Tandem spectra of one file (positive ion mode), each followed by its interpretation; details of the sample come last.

Scan(Id="F1", Charge="1+", PrecursorMz=346.2954, productMz=[67.0547, 81.0702, 95.0858, 109.1016, 121.1017, 133.1018, 135.1174, 173.1178, 261.2217, 279.2325], int=[623, 898, 999, 688, 471, 362, 355, 427, 365, 848], ann=["C5H7+", "C6H9+", "C7H11+", "C8H13+", "C9H13+", "C10H13+", "C10H15+", "C9H17O3+ loss of C10H23NO", "C18H29O+ loss of CH11NO3", "C18H31O2+ loss of CH9NO2"])
Result: C19H40NO4+; most likely C19H36O4 as [M+NH4]+. No structure assigned. It comes off at 278 s.

Scan(Id="F2", Charge="1+", PrecursorMz=368.2802, productMz=[60.0813, 81.0702, 85.0286, 86.0319, 189.1645, 368.2802], int=[145, 47, 999, 47, 54, 392], ann=["C3H10N+", "C6H9+", "C4H5O2+", "", "C14H21+ loss of C7H17NO4", "C21H38NO4+ (precursor)"])
Result: acylcarnitine; CAR 14:2; C21H37NO4; [M+H]+. It comes off at 278 s.

Scan(Id="F3", Charge="1+", PrecursorMz=297.2429, productMz=[67.0547, 69.0703, 81.0702, 95.0857, 109.1016, 121.1016, 123.1172, 135.1174, 261.2217, 279.2323], int=[560, 230, 922, 999, 590, 248, 263, 206, 228, 563], ann=["C5H7+", "C5H9+", "C6H9+", "C7H11+", "C8H13+ loss of C10H20O3", "C9H13+ loss of C9H20O3", "C9H15+ loss of C9H18O3", "C10H15+ loss of C8H18O3", "C18H29O+ loss of 2 H2O", "C18H31O2+ loss of H2O"])
Result: Ion formula C18H33O3+; adduct and structure open. It comes off at 279 s.

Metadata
Sample origin: Mus musculus
Instrument: Q-Exactive
Material: feces
Genotype: Apoe knockout
Dataset: ApoEKO IHC mousegut
